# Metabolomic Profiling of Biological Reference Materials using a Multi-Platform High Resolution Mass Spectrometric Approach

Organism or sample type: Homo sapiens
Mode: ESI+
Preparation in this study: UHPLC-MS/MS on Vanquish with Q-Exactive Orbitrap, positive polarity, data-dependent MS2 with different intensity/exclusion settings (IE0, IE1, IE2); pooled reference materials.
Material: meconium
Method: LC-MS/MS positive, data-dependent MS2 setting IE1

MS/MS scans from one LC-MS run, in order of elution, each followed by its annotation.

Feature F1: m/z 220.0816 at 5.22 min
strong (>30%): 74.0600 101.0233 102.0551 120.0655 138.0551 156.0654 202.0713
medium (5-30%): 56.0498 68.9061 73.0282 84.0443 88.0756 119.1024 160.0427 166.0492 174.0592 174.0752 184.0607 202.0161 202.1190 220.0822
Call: C8H14NO6+; most likely C8H13NO6 as [M+H]+. No structure assigned. Class: Carboxylic acids and derivatives.
Peak assignments: 220.0822 = C8H14NO6+ precursor; 202.0713 = C8H12NO5+ loss of H2O; 184.0607 = C8H10NO4+ loss of 2 H2O; 174.0752 = C7H12NO4+ loss of CH2O2; 166.0492 = C8H8NO3+ loss of 3 H2O; 156.0654 = C7H10NO3+ loss of CH2O2 + H2O; 138.0551 = C7H8NO2+ loss of CH6O4; 120.0655 = C4H10NO3+ loss of C4H4O3; 102.0551 = C4H8NO2+ loss of C4H6O4; 101.0233 = C4H5O3+ loss of C4H9NO3; 88.0756 = C4H10NO+ loss of C4H4O5; 84.0443 = C4H6NO+ loss of C4H8O5; 74.0600 = C3H8NO+ loss of C5H6O5; 73.0282 = C3H5O2+ loss of C5H9NO4; 56.0498 = C3H6N+ loss of C5H8O6
Ranked candidates for C8H13NO6 [M+H]+: 2-(3-carboxypropanoylamino)-3-hydroxybutanoic acid, CC(O)C(NC(=O)CCC(=O)O)C(=O)O (in silico) 0.14; 2-(3-carboxypropanoylamino)-4-hydroxybutanoic acid, O=C(O)CCC(=O)NC(CCO)C(=O)O (in silico) 0.04; O-succinyl-homoserine, NC(CCOC(=O)CCC(=O)O)C(=O)O 0.03; other 0.79

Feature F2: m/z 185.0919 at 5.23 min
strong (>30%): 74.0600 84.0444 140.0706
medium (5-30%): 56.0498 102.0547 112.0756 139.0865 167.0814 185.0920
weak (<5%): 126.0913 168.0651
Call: Ion formula C8H13N2O3+; adduct and structure open. May be an in-source fragment.
Peak assignments: 185.0920 = C8H13N2O3+ precursor; 167.0814 = C8H11N2O2+ loss of H2O; 140.0706 = C7H10NO2+ loss of CH3NO; 139.0865 = C7H11N2O+ loss of CH2O2; 112.0756 = C6H10NO+ loss of C2H3NO2; 102.0547 = C4H8NO2+ loss of C4H5NO; 84.0444 = C4H6NO+ loss of C4H7NO2; 74.0600 = C3H8NO+ loss of C5H5NO2; 56.0498 = C3H6N+ loss of C5H7NO3

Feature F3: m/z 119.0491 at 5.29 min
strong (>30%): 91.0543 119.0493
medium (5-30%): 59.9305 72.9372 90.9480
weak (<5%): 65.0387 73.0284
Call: Ion formula C8H7O+; adduct and structure open. May be an in-source fragment.
Peak assignments: 119.0493 = C8H7O+ precursor; 91.0543 = C7H7+ loss of CO
